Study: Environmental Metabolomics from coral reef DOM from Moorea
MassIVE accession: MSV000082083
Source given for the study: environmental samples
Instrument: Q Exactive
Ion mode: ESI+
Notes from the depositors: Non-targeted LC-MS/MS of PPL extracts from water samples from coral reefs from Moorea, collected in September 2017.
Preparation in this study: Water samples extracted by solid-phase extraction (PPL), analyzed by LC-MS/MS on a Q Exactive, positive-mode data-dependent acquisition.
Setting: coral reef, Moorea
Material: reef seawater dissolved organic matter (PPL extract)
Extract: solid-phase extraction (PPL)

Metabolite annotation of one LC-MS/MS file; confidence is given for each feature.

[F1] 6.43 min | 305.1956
189.1121 100 C9H17O4+
251.1642 96 C15H23O3+ loss of 3 H2O
125.0961 93 C8H13O+
191.1431 80 C13H19O+
269.1748 79 C15H25O4+ loss of 2 H2O
287.1857 78 C15H27O5+ loss of H2O
97.1012 67 C7H13+
99.0805 48 C6H11O+
81.0701 38 C6H9+
219.1382 31 C14H19O2+ loss of CH10O4
177.1275 25 C12H17O+
107.0856 23 C8H11+
141.0546 23 C7H9O3+
83.0857 21 C6H11+
Assignment: Likely formula C15H28O6 ([M+H]+, ion C15H29O6+).

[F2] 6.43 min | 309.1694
193.1224 100 C12H17O2+
273.1484 70 C17H21O3+ loss of 2 H2O
175.1118 70 C12H15O+
145.1012 56 C11H13+
291.1585 56 C17H23O4+ loss of H2O
245.1536 53 C16H21O2+ loss of CH2O2 + H2O
309.1694 53 C17H25O5+ (precursor)
227.1432 48 C16H19O+ loss of CH6O4
231.1019 45 C14H15O3+ loss of C3H10O2
151.0755 43 C9H11O2+
217.0862 42
185.1325 42 C14H17+
255.1379 39 C17H19O2+ loss of 3 H2O
159.1169 35 C12H15+
Assignment: Likely formula C17H24O5 ([M+H]+, ion C17H25O5+).

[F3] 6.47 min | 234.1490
234.1489 100 C14H20NO2+ (precursor)
175.1119 17 C12H15O+ loss of C2H5NO
217.0486 13
216.1384 6 C14H18NO+ loss of H2O
202.0873 4
148.0753 4 C9H10NO+ loss of C5H10O
160.0393 3
217.0861 3
216.1032 3
174.0917 2 C11H12NO+ loss of C3H8O
105.0697 2 C8H9+
160.0752 2 C10H10NO+ loss of C4H10O
217.1064 1
91.0543 1 C7H7+
Assignment: Composition C14H20NO2+; not identified further.

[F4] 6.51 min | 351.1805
351.1801 100 C19H27O6+ (precursor)
333.1694 93 C19H25O5+ loss of H2O
287.1643 72 C18H23O3+ loss of CH2O2 + H2O
315.1588 65 C19H23O4+ loss of 2 H2O
290.2843 61
157.1013 49 C12H13+
305.1742 49 C18H25O4+ loss of CH2O2
159.1168 48 C12H15+
119.0856 48 C9H11+
333.1332 47
269.1534 45 C18H21O2+ loss of CH6O4
273.1484 45 C17H21O3+ loss of C2H6O3
145.1015 44 C11H13+
171.1169 43 C13H15+
Assignment: Likely formula C19H26O6 ([M+H]+, ion C19H27O6+).

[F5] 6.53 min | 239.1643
221.1537 100 C14H21O2+ loss of H2O
193.1587 88 C13H21O+ loss of CH2O2
239.1642 62 C14H23O3+ (precursor)
97.0648 24 C6H9O+
113.0597 19 C6H9O2+
125.0597 19 C7H9O2+
109.1012 18 C8H13+
119.0855 17 C9H11+
95.0855 17 C7H11+
161.1325 16 C12H17+ loss of C2H6O3
179.1430 13 C12H19O+ loss of C2H4O2
177.1274 13 C12H17O+ loss of C2H6O2
123.0804 13 C8H11O+
175.1482 11 C13H19+ loss of CH2O2 + H2O
Assignment: Composition C14H23O3+; not identified further.

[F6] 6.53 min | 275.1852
221.1536 100 C14H21O2+ loss of 3 H2O
193.1586 80 C13H21O+ loss of CH6O4
239.1640 49 C14H23O3+ loss of 2 H2O
113.0960 32 C7H13O+
85.1012 21 C6H13+
129.0545 17 C6H9O3+
95.0854 15 C7H11+
81.0700 14 C6H9+
161.1324 13 C12H17+
97.0647 13 C6H9O+
111.0440 12 C6H7O2+
101.0596 12 C5H9O2+
109.0647 12 C7H9O+
137.0596 11 C8H9O2+
Assignment: Likely formula C14H26O5 ([M+H]+, ion C14H27O5+).

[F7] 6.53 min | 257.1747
193.1586 100 C13H21O+ loss of CH2O2 + H2O
221.1536 75 C14H21O2+ loss of 2 H2O
239.1640 33 C14H23O3+ loss of H2O
97.0648 26 C6H9O+
113.0960 22 C7H13O+
113.0596 19 C6H9O2+
85.1012 17 C6H13+
125.0596 14 C7H9O2+
95.0855 13 C7H11+
161.1324 12 C12H17+ loss of C2H8O4
127.1116 11 C8H15O+
81.0700 11 C6H9+
111.0440 9 C6H7O2+
109.1012 8 C8H13+
Assignment: Composition C14H25O4+; not identified further. Possibly formed in the source.

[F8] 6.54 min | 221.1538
193.1588 100 C13H21O+ loss of CO
221.1538 36 C14H21O2+ (precursor)
161.1326 12 C12H17+ loss of C2H4O2
123.0805 8 C8H11O+ loss of C6H10O
119.0856 8 C9H11+
105.0699 6 C8H9+
203.1431 6 C14H19O+ loss of H2O
133.1012 5 C10H13+ loss of C4H8O2
95.0856 5 C7H11+
175.1483 5 C13H19+ loss of CH2O2
88.0217 4
81.0701 4
93.0700 4
161.0962 4
Assignment: Composition C14H21O2+; not identified further. Possibly formed in the source.

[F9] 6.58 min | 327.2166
291.1950 100 C18H27O3+ loss of 2 H2O
149.0962 43 C10H13O+
123.0805 35 C8H11O+
273.1845 23 C18H25O2+ loss of 3 H2O
227.0890 18
109.0649 17 C7H9O+
95.0856 17 C7H11+
107.0857 16 C8H11+
119.0855 15 C9H11+
93.0700 14 C7H9+
133.1012 14 C10H13+
157.1010 13 C12H13+
161.0961 12 C11H13O+
121.1012 12 C9H13+
Assignment: Likely formula C18H30O5 ([M+H]+, ion C18H31O5+).

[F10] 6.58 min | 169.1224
141.1274 100 C9H17O+ loss of CO
99.0805 24 C6H11O+ loss of C4H6O
81.0701 13 C6H9+ loss of C4H8O2
123.1168 7 C9H15+ loss of CH2O2
109.1012 5 C8H13+ loss of C2H4O2
169.1223 4 C10H17O2+ (precursor)
95.0856 3 C7H11+ loss of C3H6O2
85.0649 2 C5H9O+ loss of C5H8O
109.0649 1 C7H9O+ loss of C3H8O
107.0856 1 C8H11+ loss of C2H6O2
151.1119 1 C10H15O+ loss of H2O
133.1013 1 C10H13+ loss of 2 H2O
93.0699 1 C7H9+ loss of C3H8O2
95.0493 1
Assignment: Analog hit: Safranal | CC1=C(C=O)C(C)(C)CC=C1 | [M+H]+ | delta +18.0106 | +H2O. 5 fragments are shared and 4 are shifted. That gives C10H17O2+. Suggests water added: a hydrated form, or a less dehydrated ion of the same compound. Treat the relationship as a lead only.

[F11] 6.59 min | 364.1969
201.1121 100 C10H17O4+
129.0546 48 C6H9O3+
147.0652 45 C6H11O4+
111.0441 27 C6H7O2+
101.0598 18 C5H9O2+
183.1018 11 C10H15O3+
347.1488 9
329.1739 5
83.0493 4 C5H7O+
301.1427 4
81.0701 4
346.1659 3
347.1855 3
346.2069 3
Assignment: Likely formula C16H26O8 ([M+NH4]+, ion C16H30NO8+). Class: Carboxylic acids and derivatives.
Ranked candidates for C16H26O8 [M+NH4]+: 37% 6-[4-(5-carboxypentanoyloxy)butoxy]-6-oxohexanoic acid, O=C(O)CCCCC(=O)OCCCCOC(=O)CCCCC(=O)O | 10% 6-[3-(5-carboxypentanoyloxy)butoxy]-6-oxohexanoic acid, CC(CCOC(=O)CCCCC(=O)O)OC(=O)CCCCC(=O)O | 53% something else

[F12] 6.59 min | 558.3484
99.0441 100 C5H7O2+
89.0598 89 C4H9O2+
133.0860 65 C6H13O3+
99.0805 27 C6H11O+
177.1124 17 C8H17O4+
87.0442 16 C4H7O2+
303.1803 14 C15H27O6+
81.0700 13 C6H9+
347.2071 12
541.3215 12 C25H49O12+ loss of NH3
143.1070 10 C8H15O2+
391.2322 7
117.0548 7 C5H9O3+
187.1326 6 C10H19O3+
Assignment: Likely formula C25H48O12 ([M+NH4]+, ion C25H52NO12+).

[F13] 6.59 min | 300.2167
85.0285 100 C4H5O2+
99.0441 55 C5H7O2+
300.2182 53 C16H30NO4+ (precursor)
241.1434 40 C13H21O4+ loss of C3H9N
283.1533 38
139.1118 24 C9H15O+
265.1430 21
223.1332 16 C13H19O3+ loss of C3H11NO
157.1224 15 C9H17O2+
247.1334 7
225.1115 7
181.0859 6
205.1228 6 C13H17O2+ loss of C3H13NO2
219.1382 5 C14H19O2+ loss of C2H11NO2
Assignment: acylcarnitine; CAR 9:1; C16H29NO4; [M+H]+. Double-bond position and branching are not determined.

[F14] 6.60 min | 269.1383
269.1380 100 C14H21O5+ (precursor)
251.1277 69 C14H19O4+ loss of H2O
223.1326 32 C13H19O3+ loss of CH2O2
167.0705 30 C9H11O3+
205.1224 21 C13H17O2+ loss of CH2O2 + H2O
233.1169 17 C14H17O3+ loss of 2 H2O
191.1066 16 C12H15O2+ loss of C2H6O3
109.0648 16 C7H9O+
209.1165 16 C12H17O3+ loss of C2H4O2
111.0441 14 C6H7O2+
127.0754 14 C7H11O2+
177.0912 14 C11H13O2+ loss of C3H8O3
135.1168 12 C10H15+
149.0598 12 C9H9O2+
Assignment: Composition C14H21O5+; not identified further.

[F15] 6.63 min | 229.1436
109.1013 100 C8H13+
229.1433 47 C12H21O4+ (precursor)
173.1174 34 C9H17O3+ loss of C3H4O
119.0856 15 C9H11+
155.1067 12 C9H15O2+ loss of C3H6O2
137.0962 11 C9H13O+ loss of C3H8O3
95.0856 8 C7H11+
81.0701 8 C6H9+
133.1012 6 C10H13+ loss of C2H8O4
197.1172 6 C11H17O3+ loss of CH4O
93.0700 6 C7H9+
169.1225 6 C10H17O2+ loss of C2H4O2
179.1068 5 C11H15O2+ loss of CH6O2
103.0390 5 C4H7O3+
Assignment: Likely formula C12H20O4 ([M+H]+, ion C12H21O4+).

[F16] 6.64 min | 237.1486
237.1483 100 C14H21O3+ (precursor)
219.1383 24 C14H19O2+ loss of H2O
139.0752 19 C8H11O2+ loss of C6H10O
159.1169 19 C12H15+ loss of C2H6O3
177.0911 15 C11H13O2+ loss of C3H8O
135.0805 14 C9H11O+
107.0856 14 C8H11+
121.0648 14 C8H9O+
137.0597 14 C8H9O2+
177.1269 12 C12H17O+ loss of C2H4O2
131.0856 12 C10H11+
163.0755 12 C10H11O2+ loss of C4H10O
93.0700 11 C7H9+
191.1065 11
Assignment: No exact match. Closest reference: Walleminone, C=C1CC(O)C(O)C(C)C(=O)CC2C1CC2(C)C ([M+H-H2O]+ 235.1693), shifted by +1.9793 (+O -CH2). 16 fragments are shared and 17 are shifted. Ion formula C14H21O3+. Treat the relationship as a lead only.

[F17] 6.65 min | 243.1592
165.1275 100 C11H17O+ loss of C2H6O3
151.1119 25 C10H15O+ loss of C3H8O3
81.0337 23 C5H5O+
225.1482 19 C13H21O3+ loss of H2O
133.1012 18 C10H13+
147.1169 16 C11H15+ loss of C2H8O4
141.0545 12 C7H9O3+
81.0701 11 C6H9+
105.0700 10 C8H9+
141.1273 10 C9H17O+
95.0857 9 C7H11+
169.1222 8 C10H17O2+ loss of C3H6O2
193.1225 8 C12H17O2+ loss of CH6O2
119.0856 8 C9H11+
Assignment: Composition C13H23O4+; not identified further.

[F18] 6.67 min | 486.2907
117.0547 100 C5H9O3+
115.0755 49 C6H11O2+
141.0911 32 C8H13O2+
127.0754 13 C7H11O2+
161.0811 12 C7H13O4+
451.1973 8
405.1938 6
433.1837 5
89.0598 5 C4H9O2+
391.1802 5
123.0803 4 C8H11O+
447.3442 4
437.1814 4
95.0856 4
Assignment: Likely formula C21H40O11 ([M+NH4]+, ion C21H44NO11+). Class: Carboxylic acids and derivatives.

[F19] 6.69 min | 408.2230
187.0962 100 C9H15O4+
111.0439 31 C6H7O2+
245.1379 24 C12H21O5+
373.1854 17 C18H29O8+ loss of H2O + NH3
129.0544 15 C6H9O3+
101.0596 13 C5H9O2+
169.0857 7 C9H13O3+
147.0650 4
83.0491 4
227.1275 3
141.0907 1
95.0854 1
123.0801 1
85.0284 1
Assignment: Likely formula C18H30O9 ([M+NH4]+, ion C18H34NO9+). Class: Carboxylic acids and derivatives.
Ranked candidates for C18H30O9 [M+NH4]+: 19% CC(COC(=O)CCCCC(=O)O)OCC(C)OC(=O)CCCCC(=O)O | 8% CC(COCC(C)OC(=O)CCCCC(=O)O)OC(=O)CCCCC(=O)O (in silico) | 73% something else

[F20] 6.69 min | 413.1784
413.1780 100 C18H30NaO9+ (precursor)
227.0889 36 C9H16NaO5+
267.1199 16 C12H20NaO5+
187.0963 11 C9H15O4+
111.0440 8 C6H7O2+
245.1380 6 C12H21O5+
129.0545 4 C6H9O3+
209.0783 4 C9H14NaO4+
169.0470 4 C6H10NaO4+
101.0596 3 C5H9O2+
169.0858 2 C9H13O3+
191.0677 1
83.0492 1
147.0651 1
Assignment: Likely formula C18H30O9 ([M+Na]+, ion C18H30NaO9+).

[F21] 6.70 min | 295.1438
160.0758 100 C10H10NO+
177.1023 59 C10H13N2O+
159.0918 55 C10H11N2+
295.1448 27 C18H19N2O2+ (precursor)
91.0542 21 C7H7+
277.1332 10 C18H17N2O+ loss of H2O
132.0807 4 C9H10N+
263.1640 3
101.0597 3
132.0442 2
161.0962 2
96.0808 2
217.1226 2
231.1382 2
Assignment: Likely formula C18H18N2O2 ([M+H]+, ion C18H19N2O2+).
Ranked candidates for C18H18N2O2 [M+H]+: 6% O=C(Cc1ccccc1)NCCc1c[nH]c2ccc(O)cc12 (in silico) | 4% N-[2-(2-oxo-1,3-dihydroindol-3-yl)ethyl]-2-phenylacetamide, O=C(Cc1ccccc1)NCCC1C(=O)Nc2ccccc21 | 90% something else

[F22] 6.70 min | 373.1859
187.0965 100 C9H15O4+
111.0441 70 C6H7O2+
373.1861 28 C18H29O8+ (precursor)
129.0546 28 C6H9O3+
101.0597 26 C5H9O2+
169.0860 17 C9H13O3+
83.0493 13 C5H7O+
227.1278 11 C12H19O4+
147.0652 6 C6H11O4+
95.0855 4
245.1382 3
141.0910 3
85.0285 3
123.0804 3
Assignment: Composition C18H29O8+; not identified further.

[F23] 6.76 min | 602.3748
215.1280 100 C11H19O4+
99.0441 39 C5H7O2+
89.0598 27 C4H9O2+
133.0860 17 C6H13O3+
259.1540 15 C13H23O5+
303.1801 13 C15H27O6+
125.0961 6 C8H13O+
117.0547 6 C5H9O3+
347.2062 5
177.1124 5 C8H17O4+
99.0804 5 C6H11O+
87.0442 5 C4H7O2+
97.1012 5 C7H13+
567.3369 4
Assignment: Likely formula C27H52O13 ([M+NH4]+, ion C27H56NO13+).
Ranked candidates for C27H52O13 [M+NH4]+: 15% O=C(O)CCCCCCCC(=O)OCCOCCOCCOCCOCCOCCOCCOCCOCCO (in silico) | 7% O=C(CCCCCCCC(=O)OCCOCCOCCOCCOCCO)OCCOCCOCCOCCO (in silico) | 78% something else

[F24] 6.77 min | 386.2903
386.2927 100 C21H40NO5+ (precursor)
85.0286 48 C4H5O2+
95.0856 29 C7H11+
165.1639 19 C12H21+
114.1278 18 C7H16N+
109.1013 17 C8H13+
207.1745 15 C14H23O+
189.1640 10 C14H21+
332.2299 9
351.1802 9
81.0701 8 C6H9+
123.1168 7 C9H15+
333.1689 6
147.1169 6 C11H15+
Assignment: Lipid: CAR 14:1;O (C21H39NO5, [M+H]+). Only the carbons, unsaturation and extra oxygens of the chain are known.

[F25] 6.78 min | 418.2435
245.1383 100 C12H21O5+
156.1020 65 C8H14NO2+
111.0441 45 C6H7O2+
128.1070 42 C7H14NO+
129.0546 22 C6H9O3+
169.0860 22 C9H13O3+
187.0965 18 C9H15O4+
214.1437 18 C11H20NO3+
227.1278 16 C12H19O4+
101.0597 15 C5H9O2+
149.0598 8 C9H9O2+
83.0492 8 C5H7O+
400.2329 7 C20H34NO7+ loss of H2O
147.0652 6 C6H11O4+
Assignment: Composition C20H36NO8+; not identified further.

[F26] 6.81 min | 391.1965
187.0966 100 C9H15O4+
111.0441 34 C6H7O2+
373.1868 19 C18H29O8+ loss of H2O
129.0547 17 C6H9O3+
101.0598 16 C5H9O2+
245.1383 15 C12H21O5+
169.0861 7 C9H13O3+
83.0493 6 C5H7O+
147.0653 6 C6H11O4+
227.1272 3
149.0234 3
95.0856 2
141.0909 2
123.0805 2
Assignment: Composition C18H31O9+; not identified further.

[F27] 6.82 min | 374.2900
85.0286 100 C4H5O2+
374.2919 87 C20H40NO5+ (precursor)
188.1000 26
187.0966 24 C9H15O4+
111.0441 21 C6H7O2+
297.2056 20 C17H29O4+ loss of C3H11NO
129.0547 12 C6H9O3+
101.0598 11 C5H9O2+
112.0475 10
195.1747 9 C13H23O+
177.1640 8 C13H21+
95.0856 7 C7H11+
83.0494 6 C5H7O+
231.1016 6
Assignment: [M+H]+ of CAR 13:0;O, C20H39NO5 (rule-based lipid annotation). Only the carbons, unsaturation and extra oxygens of the chain are known.

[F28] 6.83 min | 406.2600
86.0965 100 C5H12N+
132.1020 91 C6H14NO2+
226.1441 32 C12H20NO3+
95.0492 26 C6H7O+
406.2657 22
138.0550 22 C7H8NO2+
105.0699 21 C8H9+
97.0648 18 C6H9O+
133.1012 16 C10H13+
93.0699 13 C7H9+
163.1121 13 C11H15O+
107.0856 12 C8H11+
389.1541 12
119.0857 12 C9H11+
Assignment: Composition C23H36NO5+; not identified further.

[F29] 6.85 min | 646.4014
99.0442 100 C5H7O2+
89.0599 39 C4H9O2+
215.1281 36 C11H19O4+
133.0861 29 C6H13O3+
117.0547 13 C5H9O3+
87.0442 11 C4H7O2+
99.0806 10 C6H11O+
143.1066 9 C8H15O2+
259.1536 7 C13H23O5+
81.0702 7 C6H9+
303.1807 6 C15H27O6+
187.1327 5 C10H19O3+
161.0811 4 C7H13O4+
177.1125 4
Assignment: Likely formula C29H56O14 ([M+NH4]+, ion C29H60NO14+). Class: Carboxylic acids and derivatives.
Ranked candidates for C29H56O14 [M+NH4]+: 21% C#CCOCCOCCOCCOCCOCCOCCOCCOCCOCCOCCOCCOCCOCCO | 79% something else

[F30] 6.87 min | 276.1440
155.0703 100 C8H11O3+
259.1175 45 C12H19O6+ loss of NH3
87.0441 22 C4H7O2+
173.0810 22 C8H13O4+
276.1439 13 C12H22NO6+ (precursor)
241.1071 10 C12H17O5+ loss of H2O + NH3
191.0914 2
105.0546 1
217.1068 1
Assignment: Composition C12H22NO6+; not identified further.

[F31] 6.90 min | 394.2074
83.0493 100 C5H7O+
87.0442 92 C4H7O2+
155.0703 59 C8H11O3+
101.0598 50 C5H9O2+
173.0810 50 C8H13O4+
169.0860 40 C9H13O3+
191.0914 30 C8H15O5+
105.0547 24 C4H9O3+
187.0966 23 C9H15O4+
273.1346 13
377.1553 9
345.1703 8
359.1893 8
259.1170 8 C12H19O6+
Assignment: Likely formula C17H28O9 ([M+NH4]+, ion C17H32NO9+).
Ranked candidates for C17H28O9 [M+NH4]+: 9% CCC(O)CC(=O)OC(C)CC(=O)OC(C)CC(=O)OC(C)CC(=O)O (in silico) | 3% COC(=O)CC(C)OC(=O)CC(C)OC(=O)CC(C)OC(=O)CC(C)O (in silico) | 88% something else

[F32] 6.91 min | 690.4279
215.1280 100 C11H19O4+
99.0441 57 C5H7O2+
89.0598 50 C4H9O2+
133.0860 38 C6H13O3+
259.1537 18 C13H23O5+
303.1794 13 C15H27O6+
87.0442 8 C4H7O2+
177.1123 8 C8H17O4+
97.1012 7 C7H13+
143.1066 6 C8H15O2+
125.0963 6 C8H13O+
347.2061 5 C17H31O7+
99.0802 5 C6H11O+
81.0700 4 C6H9+
Assignment: Likely formula C31H60O15 ([M+NH4]+, ion C31H64NO15+).
Ranked candidates for C31H60O15 [M+NH4]+: 20% O=C(O)CCCCCCCC(=O)OCCOCCOCCOCCOCCOCCOCCOCCOCCOCCOCCO (in silico) | 80% something else

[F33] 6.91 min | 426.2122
331.1538 100 C19H23O5+ loss of C2H9NO3
107.0855 80 C8H11+
391.1751 77 C21H27O7+ loss of H2O + NH3
313.1429 35 C19H21O4+
373.1644 34 C21H25O6+ loss of 2 H2O + NH3
355.1540 32 C21H23O5+ loss of H9NO3
95.0855 22 C7H11+
237.0757 19 C12H13O5+
121.1011 17 C9H13+
191.0702 16 C11H11O3+
93.0699 14 C7H9+
327.1591 13 C20H23O4+ loss of CH9NO4
295.1325 12 C19H19O3+
337.1431 12 C21H21O4+ loss of H11NO4
Assignment: Likely formula C21H28O8 ([M+NH4]+, ion C21H32NO8+).
